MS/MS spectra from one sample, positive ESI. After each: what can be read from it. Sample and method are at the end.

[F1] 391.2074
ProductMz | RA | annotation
86.0968 | 0.030 | 
116.0719 | 0.088 | 
129.1008 | 0.037 | 
150.0912 | 0.124 | C9H12NO+
156.0668 | 0.035 | 
164.1054 | 0.126 | C10H14NO+
168.1034 | 0.049 | 
180.1001 | 0.037 | 
194.0774 | 0.044 | 
194.1163 | 0.055 | C11H16NO2+ (loss of C6H15NO6)
198.1191 | 0.029 | 
212.1273 | 0.242 | C11H18NO3+ (loss of C6H13NO5)
213.1331 | 0.059 | 
216.1224 | 0.041 | C10H18NO4+ (loss of C7H13NO4)
230.0410 | 0.060 | 
230.1374 | 1.000 | C11H20NO4+ (loss of C6H11NO4)
231.1443 | 0.037 | 
242.0992 | 0.046 | 
248.1510 | 0.083 | 
258.1317 | 0.040 | 
263.1768 | 0.030 | 
307.1646 | 0.398 | C16H23N2O4+ (loss of CH8O4)
308.1639 | 0.047 | 
309.1808 | 0.161 | C16H25N2O4+ (loss of CH6O4)
310.1867 | 0.029 | 
355.1866 | 0.250 | C17H27N2O6+ (loss of 2 H2O)
357.1958 | 0.034 | 
373.1930 | 0.046 | C17H29N2O7+ (loss of H2O)
Assignment: Ion C17H31N2O8+, likely [M+H]+ of C17H30N2O8; structure open. Class: Carboxylic acids and derivatives. tR 177 s.
Chance of each structure for C17H30N2O8 [M+H]+: CC(C)CC(NCC(=O)C(O)C(O)C(O)CO)C(=O)N1CCCC1C(=O)O (in silico), p=0.17 | CCC(C)C(NCC(=O)C(O)C(O)C(O)CO)C(=O)N1CCCC1C(=O)O (in silico), p=0.03 | none of these, p=0.80

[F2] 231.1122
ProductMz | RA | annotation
118.0652 | 0.043 | C8H8N+ (loss of C5H7NO2)
130.0646 | 0.194 | C9H8N+ indolylmethyl (quinolinium)
131.0692 | 0.020 | 
143.0721 | 0.405 | C10H9N+•
144.0783 | 0.108 | 
146.0592 | 0.113 | C9H8NO+ (loss of C4H7NO)
154.0645 | 0.116 | C11H8N+ (loss of C2H7NO2)
155.0691 | 0.025 | 
156.0803 | 0.108 | C11H10N+ (loss of C2H5NO2)
157.0869 | 0.089 | 
158.0956 | 1.000 | C11H12N+ (loss of C2H3NO2)
159.0989 | 0.086 | 
167.0726 | 0.049 | 
168.0799 | 0.375 | C12H10N+ (loss of CH5NO2)
169.0846 | 0.052 | 
188.0701 | 0.049 | C11H10NO2+ (loss of C2H5N)
196.0737 | 0.020 | C13H10NO+ (loss of H2O + NH3)
214.0849 | 0.025 | C13H12NO2+ (loss of NH3)
Assignment: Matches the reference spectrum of Tetrahydroharman-3-carboxylic acid. Formula C13H14N2O2, ion [M+H]+, structure N1C(C(=O)O)Cc2c([nH]c3ccccc23)C1C. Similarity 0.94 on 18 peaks. tR 178 s.

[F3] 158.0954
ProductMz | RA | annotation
91.0529 | 0.069 | C7H7+ (loss of C4H5N)
115.0529 | 0.165 | C9H7+ (loss of C2H5N)
116.0590 | 0.105 | 
117.0570 | 0.144 | C8H7N+•
118.0634 | 0.032 | 
128.0524 | 0.048 | 
129.0504 | 0.031 | 
130.0641 | 0.046 | C9H8N+ (loss of C2H4)
131.0721 | 0.035 | 
141.0667 | 0.036 | 
142.0648 | 0.148 | C10H8N+ (loss of CH4)
143.0722 | 1.000 | C10H9N+•
144.0744 | 0.150 | 
156.0766 | 0.038 | 
158.0946 | 0.193 | C11H12N+ precursor
Assignment: Composition C11H12N+; not identified further. May be an in-source fragment. tR 178 s.

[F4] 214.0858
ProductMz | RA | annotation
84.9596 | 0.125 | 
128.0486 | 0.042 | C9H6N+ (loss of C4H6O2)
130.0620 | 0.058 | 
143.0748 | 0.044 | 
144.0811 | 0.104 | C10H10N+ (loss of C3H2O2)
154.0651 | 0.312 | C11H8N+ (loss of C2H4O2)
155.0662 | 0.084 | 
167.0720 | 0.413 | C12H9N+•
168.0794 | 1.000 | C12H10N+ (loss of CH2O2)
169.0856 | 0.141 | 
196.0737 | 0.049 | C13H10NO+ (loss of H2O)
Assignment: Ion C13H12NO2+, likely [M+H]+ of C13H11NO2; structure open. tR 179 s.
Chance of each structure for C13H11NO2 [M+H]+: 5-(1H-indol-3-yl)penta-2,4-dienoic acid, O=C(O)C=CC=Cc1c[nH]c2ccccc12, p=0.07 | 2-(3H-pyrrolo[1,2-a]indol-3-yl)acetic acid, O=C(O)CC1C=Cn2c1cc1ccccc12, p=0.05 | none of these, p=0.88

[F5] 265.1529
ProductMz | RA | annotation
72.0802 | 0.124 | C4H10N+ (loss of C10H11NO3)
84.0812 | 0.039 | 
89.0381 | 0.047 | C7H5+ (loss of C7H16N2O3)
91.0547 | 0.028 | C7H7+ (loss of C7H14N2O3)
112.1111 | 0.072 | 
117.0328 | 0.265 | C8H5O+ (loss of C6H16N2O2)
120.0800 | 0.190 | 
123.0432 | 0.361 | 
129.1371 | 0.021 | 
134.0367 | 0.022 | 
145.0275 | 0.814 | C9H5O2+ (loss of C5H16N2O)
146.0316 | 0.079 | 
149.0598 | 0.165 | C9H9O2+ (loss of C5H12N2O)
150.0637 | 0.032 | 
165.0540 | 0.031 | 
166.0858 | 0.040 | 
177.0541 | 1.000 | C10H9O3+ (loss of C4H12N2)
178.0568 | 0.072 | 
222.1122 | 0.087 | 
223.1157 | 0.020 | 
Assignment: Level 3: C14H20N2O3 | [M+H]+ | Feruloylputrescine or isomer | COc1cc(C=CC(=O)NCCCCN)ccc1O. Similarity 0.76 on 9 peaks. tR 191 s.

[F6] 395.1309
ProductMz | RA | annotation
86.0952 | 0.029 | 
120.0798 | 0.042 | 
124.9913 | 0.025 | 
161.0593 | 0.065 | 
185.0415 | 0.172 | C6H10NaO5+
201.0066 | 0.035 | 
203.0494 | 0.045 | 
214.0517 | 0.021 | 
217.0453 | 0.072 | C10H10NaO4+ (loss of C7H14O5)
232.0698 | 0.894 | C11H13NaO4+•
233.0767 | 0.380 | C11H14NaO4+ (loss of C6H10O5)
234.0829 | 0.041 | 
236.0918 | 0.031 | 
250.0420 | 0.019 | 
250.0878 | 0.026 | 
254.1035 | 0.065 | 
364.1161 | 0.113 | 
365.1140 | 0.026 | 
395.1313 | 1.000 | C17H24NaO9+ precursor
Assignment: C17H24O9, seen as [M+Na]+. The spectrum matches Syringin, COc1cc(C=CCO)cc(OC)c1OC1OC(CO)C(O)C(O)C1O (MSI level 2). Regioisomers cannot be ruled out by MS2. Class: Organooxygen compounds. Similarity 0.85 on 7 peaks. tR 197 s.

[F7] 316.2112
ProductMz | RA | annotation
81.0701 | 0.058 | C6H9+
84.0811 | 0.089 | C5H10N+
86.0961 | 0.038 | 
102.0908 | 1.000 | C5H12NO+
103.0935 | 0.047 | 
115.0382 | 0.053 | C5H7O3+
123.1160 | 0.264 | C9H15+ (loss of C7H15NO5)
124.1202 | 0.027 | 
128.1068 | 0.080 | C7H14NO+ (loss of C9H16O4)
130.0655 | 0.029 | 
158.0961 | 0.021 | 
159.1119 | 0.052 | 
173.1275 | 0.055 | 
184.1693 | 0.032 | 
316.2100 | 0.133 | C16H30NO5+ precursor
Assignment: Ion C16H30NO5+, likely [M+H]+ of C16H29NO5; structure open. Class: Fatty Acyls. tR 199 s.
Chance of each structure for C16H29NO5 [M+H]+: COC(=O)CCC(=O)OCCN1C(C)(C)CC(O)CC1(C)C, p=0.11 | CC1(C)CC(OC(=O)CCCC(=O)O)CC(C)(C)N1CCO (in silico), p=0.03 | COC(=O)CCC(=O)OC1CC(C)(C)N(CCO)C(C)(C)C1 (in silico), p=0.03 | none of these, p=0.83

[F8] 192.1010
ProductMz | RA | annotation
80.0503 | 0.013 | 
89.0378 | 0.044 | C7H5+ (loss of C4H9NO2)
91.0542 | 0.012 | 
106.0646 | 0.042 | C7H8N+ (loss of C4H6O2)
107.0484 | 0.042 | C7H7O+ (loss of C4H7NO)
107.0723 | 0.069 | C7H9N+•
108.0799 | 0.208 | C7H10N+ (loss of C4H4O2)
117.0326 | 0.053 | C8H5O+ (loss of C3H9NO)
117.0573 | 0.025 | 
122.0581 | 0.061 | 
122.0943 | 0.015 | 
130.0627 | 0.012 | 
132.0798 | 0.039 | C9H10N+ (loss of C2H4O2)
134.0350 | 0.013 | 
134.0595 | 0.294 | C8H8NO+ (loss of C3H6O)
135.0453 | 0.048 | 
139.0618 | 0.021 | 
145.0259 | 0.025 | 
148.0736 | 0.042 | 
149.0593 | 0.023 | C9H9O2+ (loss of C2H5N)
149.0816 | 0.187 | 
150.0908 | 0.500 | C9H12NO+ (loss of C2H2O)
151.0924 | 0.047 | 
164.0715 | 0.042 | 
174.0896 | 0.063 | C11H12NO+ (loss of H2O)
181.0728 | 0.124 | 
182.0736 | 0.021 | 
192.1014 | 1.000 | C11H14NO2+ precursor
Assignment: Composition C11H14NO2+; not identified further. Class: Pyridines and derivatives. tR 204 s.

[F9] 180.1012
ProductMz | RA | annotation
68.0494 | 0.053 | C4H6N+ (loss of C6H8O2)
69.0331 | 0.096 | C4H5O+ (loss of C6H9NO)
80.0492 | 0.150 | C5H6N+ (loss of C5H8O2)
82.0639 | 0.052 | C5H8N+ (loss of C5H6O2)
91.0547 | 0.096 | C7H7+ (loss of C3H7NO2)
93.0672 | 0.116 | 
94.0662 | 0.077 | 
104.0485 | 0.054 | C7H6N+ (loss of C3H8O2)
107.0826 | 0.056 | 
110.0593 | 0.125 | C6H8NO+ (loss of C4H6O)
110.0947 | 0.120 | 
112.0751 | 0.212 | C6H10NO+ (loss of C4H4O)
117.0684 | 0.131 | C9H9+ (loss of CH5NO2)
118.0630 | 0.165 | 
119.0716 | 0.151 | C8H9N+•
120.0794 | 0.453 | C8H10N+ (loss of C2H4O2)
121.0839 | 0.054 | 
124.0517 | 0.068 | 
124.0740 | 0.068 | 
134.0939 | 0.161 | 
138.0549 | 0.074 | C7H8NO2+ (loss of C3H6)
138.0900 | 0.249 | C8H12NO+ (loss of C2H2O)
139.0733 | 0.169 | 
139.0939 | 0.055 | 
144.0782 | 0.172 | 
162.0898 | 1.000 | C10H12NO+ (loss of H2O)
163.0942 | 0.148 | 
180.0996 | 0.111 | C10H14NO2+ precursor
Assignment: Ion C10H14NO2+, likely [M+H]+ of C10H13NO2; structure open. tR 219 s.

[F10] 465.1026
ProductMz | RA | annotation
85.0274 | 0.020 | 
287.0542 | 0.166 | C15H11O6+ (loss of C6H10O6)
288.0586 | 0.035 | 
303.0494 | 1.000 | C15H11O7+ (loss of C6H10O5)
304.0528 | 0.189 | 
305.0559 | 0.028 | 
Assignment: Composition C21H21O12+; not identified further. tR 242 s.

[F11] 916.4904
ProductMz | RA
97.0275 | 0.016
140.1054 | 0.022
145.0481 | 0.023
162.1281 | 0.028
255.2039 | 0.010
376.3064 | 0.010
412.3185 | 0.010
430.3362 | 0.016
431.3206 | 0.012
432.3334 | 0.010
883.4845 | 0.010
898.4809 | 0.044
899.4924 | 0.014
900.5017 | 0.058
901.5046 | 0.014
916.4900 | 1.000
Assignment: Unknown. tR 256 s.

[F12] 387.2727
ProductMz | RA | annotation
178.1190 | 0.170 | C9H17NNaO+
205.1304 | 1.000 | C10H18N2NaO+ (loss of C10H18N2O)
206.1353 | 0.140 | 
232.9585 | 0.040 | 
Assignment: Composition C20H36N4NaO2+; not identified further. tR 265 s.

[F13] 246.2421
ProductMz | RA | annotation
70.0649 | 0.048 | 
71.0848 | 0.009 | C5H11+ (loss of C9H21NO2)
88.0756 | 0.117 | 
102.0913 | 0.040 | 
106.0860 | 0.089 | 
131.0000 | 0.007 | 
184.2058 | 0.019 | C12H26N+ (loss of C2H6O2)
202.2159 | 0.038 | C12H28NO+ (loss of C2H4O)
203.2206 | 0.006 | 
228.2310 | 0.211 | C14H30NO+ (loss of H2O)
229.2345 | 0.020 | 
244.2035 | 0.008 | 
246.2421 | 1.000 | C14H32NO2+ precursor
Assignment: Composition C14H32NO2+; not identified further. tR 312 s.

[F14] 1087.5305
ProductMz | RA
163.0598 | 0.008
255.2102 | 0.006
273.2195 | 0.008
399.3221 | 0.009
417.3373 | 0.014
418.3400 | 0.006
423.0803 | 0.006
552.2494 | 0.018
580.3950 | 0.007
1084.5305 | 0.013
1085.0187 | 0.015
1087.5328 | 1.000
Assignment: Unassigned. tR 316 s.

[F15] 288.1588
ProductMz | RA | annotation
135.0433 | 1.000 | C8H7O2+ methylenedioxybenzyl or methoxybenzoyl
136.0470 | 0.082 | 
138.0904 | 0.262 | C8H12NO+ (loss of C9H10O2)
152.1067 | 0.021 | C9H14NO+ (loss of C8H8O2)
153.1142 | 0.023 | 
161.0585 | 0.022 | C10H9O2+ (loss of C7H13NO)
288.1579 | 0.256 | C17H22NO3+ precursor
Assignment: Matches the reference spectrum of Piperanine. Formula C17H21NO3, ion [M+H]+, structure O=C(C=CCCc1ccc2c(c1)OCO2)N1CCCCC1. Class: Benzodioxoles. tR 366 s.

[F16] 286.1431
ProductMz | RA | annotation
112.0749 | 0.022 | C6H10NO+ (loss of C11H10O2)
115.0536 | 0.195 | C9H7+ (loss of C8H13NO3)
135.0431 | 0.308 | C8H7O2+ (loss of C9H13NO)
136.0464 | 0.025 | 
143.0482 | 0.209 | C10H7O+ (loss of C7H13NO2)
144.0514 | 0.029 | 
151.0983 | 0.037 | 
159.0432 | 0.054 | C10H7O2+ (loss of C7H13NO)
171.0432 | 0.213 | C11H7O2+ (loss of C6H13NO)
172.0468 | 0.025 | 
173.0587 | 0.083 | C11H9O2+ (loss of C6H11NO)
201.0538 | 1.000 | C12H9O3+ (loss of C5H11N)
202.0572 | 0.114 | 
286.1431 | 0.138 | C17H20NO3+ precursor
Assignment: Putatively Piperine (C17H19NO3, [M+H]+): C1CCCN(C(=O)C=CC=Cc2ccc3c(c2)OCO3)C1. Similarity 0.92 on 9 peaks. tR 370 s.

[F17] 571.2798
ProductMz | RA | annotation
135.0434 | 0.037 | 
201.0540 | 0.378 | C12H9O3+
202.0579 | 0.045 | 
286.1430 | 1.000 | C17H20NO3+
287.1465 | 0.193 | 
288.1469 | 0.020 | 
Assignment: Composition C34H39N2O6+; not identified further. tR 375 s.

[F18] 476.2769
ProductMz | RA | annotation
79.0561 | 0.030 | 
83.0855 | 0.039 | 
91.0521 | 0.029 | 
93.0693 | 0.107 | C7H9+
95.0848 | 0.081 | C7H11+
98.9859 | 0.059 | 
105.0678 | 0.040 | 
107.0851 | 0.094 | C8H11+
109.1013 | 0.070 | C8H13+
119.0846 | 0.058 | C9H11+
121.1016 | 0.078 | C9H13+
123.1161 | 0.024 | 
131.0826 | 0.035 | 
133.1006 | 0.034 | 
135.1136 | 0.036 | 
147.1185 | 0.023 | 
161.1331 | 0.029 | 
173.0204 | 0.056 | C3H10O6P+
184.0726 | 0.139 | C5H15NO4P+
198.0505 | 0.034 | 
216.0628 | 0.048 | C5H15NO6P+
261.2160 | 0.053 | 
304.2644 | 0.235 | 
305.2653 | 0.027 | 
335.2570 | 1.000 | C21H35O3+ (loss of C2H8NO4P)
336.2613 | 0.296 | 
337.2703 | 0.035 | 
474.2560 | 0.033 | 
Assignment: Composition C23H43NO7P+; not identified further. Class: Glycerophospholipids. tR 394 s.

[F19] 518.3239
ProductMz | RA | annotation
86.0960 | 0.053 | C5H12N+
104.1064 | 0.219 | C5H14NO+
124.9990 | 0.077 | C2H6O4P+
184.0724 | 1.000 | C5H15NO4P+
185.0757 | 0.060 | 
258.1092 | 0.024 | 
335.2562 | 0.023 | 
500.3119 | 0.041 | C26H47NO6P+ (loss of H2O)
518.3234 | 0.140 | C26H49NO7P+ precursor
Assignment: [M+H]+ of LPC 18:3, C26H48NO7P (rule-based lipid annotation). The chain is known only by its carbons and double bonds. tR 396 s.

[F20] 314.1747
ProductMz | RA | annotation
86.0963 | 0.024 | 
103.0536 | 0.213 | C8H7+
112.0752 | 0.042 | C6H10NO+
131.0484 | 1.000 | C9H7O+ (loss of C10H17NO2)
132.0519 | 0.118 | 
135.0430 | 0.075 | C8H7O2+ (loss of C11H17NO)
138.0902 | 0.229 | C8H12NO+ (loss of C11H12O2)
141.0690 | 0.100 | C11H9+ (loss of C8H15NO3)
153.1142 | 0.031 | 
161.0586 | 0.277 | C10H9O2+ (loss of C9H15NO)
162.0638 | 0.039 | 
169.0642 | 0.172 | C12H9O+ (loss of C7H15NO2)
171.0776 | 0.026 | 
187.0751 | 0.033 | 
197.0611 | 0.039 | 
199.0726 | 0.029 | 
201.0894 | 0.027 | 
227.0692 | 0.097 | C14H11O3+ (loss of C5H13N)
314.1751 | 0.082 | C19H24NO3+ precursor
Assignment: Composition C19H24NO3+; not identified further. Class: Benzodioxoles. tR 398 s.

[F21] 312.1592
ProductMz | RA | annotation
103.0542 | 0.058 | C8H7+
112.0751 | 0.055 | C6H10NO+
131.0483 | 0.204 | C9H7O+ (loss of C10H15NO2)
138.0894 | 0.043 | 
141.0689 | 0.611 | C11H9+ (loss of C8H13NO3)
142.0729 | 0.071 | 
161.0584 | 0.056 | C10H9O2+ (loss of C9H13NO)
164.1057 | 0.022 | 
169.0642 | 1.000 | C12H9O+ (loss of C7H13NO2)
170.0670 | 0.095 | 
197.0586 | 0.214 | C13H9O2+ (loss of C6H13NO)
198.0614 | 0.031 | 
199.0746 | 0.258 | C13H11O2+ (loss of C6H11NO)
200.0787 | 0.022 | 
227.0695 | 0.442 | C14H11O3+ (loss of C5H11N)
228.0721 | 0.059 | 
312.1558 | 0.024 | C19H22NO3+ precursor
Assignment: Composition C19H22NO3+; not identified further. Class: Benzodioxoles. tR 399 s.

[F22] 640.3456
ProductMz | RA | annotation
106.0640 | 0.028 | 
110.0592 | 0.022 | 
122.0607 | 0.112 | 
140.0703 | 0.101 | C7H10NO2+
152.0697 | 0.172 | C8H10NO2+
170.0809 | 0.109 | C8H12NO3+
188.0908 | 0.539 | C8H14NO4+
189.0955 | 0.053 | 
206.1021 | 0.107 | C8H16NO5+
220.0362 | 0.085 | C7H11NO5P+
276.0612 | 0.027 | 
286.9901 | 0.194 | 
294.0733 | 0.091 | 
334.1405 | 0.083 | 
337.2735 | 1.000 | C21H37O3+
338.2774 | 0.291 | 
339.2776 | 0.059 | 
461.2036 | 0.389 | 
462.2076 | 0.064 | 
538.2924 | 0.161 | C28H45NO7P+ (loss of CH10O5)
539.2942 | 0.056 | 
556.3030 | 0.340 | C28H47NO8P+ (loss of CH8O4)
557.3060 | 0.110 | 
568.2987 | 0.022 | 
586.3129 | 0.078 | C29H49NO9P+ (loss of 3 H2O)
587.3184 | 0.026 | 
604.3242 | 0.083 | C29H51NO10P+ (loss of 2 H2O)
605.3265 | 0.022 | 
Assignment: Ion C29H55NO12P+, likely [M+H]+ of C29H54NO12P; structure open. Class: Glycerophospholipids. tR 402 s.
Chance of each structure for C29H54NO12P [M+H]+: CCCCCC=CCC=CCCCCCCCC(=O)OCC(O)COP(=O)(O)OCCNCC1(O)OCC(O)C(O)C1O, p=0.44 | CCCCCC=CCC=CCCCCCCCC(=O)OC(CO)COP(=O)(O)OCCNCC1(O)OCC(O)C(O)C1O, p=0.27 | Hexosyl LPE 18:2, CCCCCC=CCC=CCCCCCCCC(=O)OC(CO)COP(=O)(O)OCCNC1OC(CO)C(O)C(O)C1O, p=0.06 | none of these, p=0.23

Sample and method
Source given for the study: food metagenome
Acquired on: maXis
Preparation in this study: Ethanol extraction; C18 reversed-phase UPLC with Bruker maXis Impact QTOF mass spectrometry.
Study design: Untargeted metabolomics of food samples from a human diet study, extracted with ethanol and analysed by LC-MS on a QTOF instrument.
Extract: ethanol
Material: food
Method: C18 RP-UPLC, Bruker maXis Impact QTOF
Project: ONR - Human Diet - QTOF
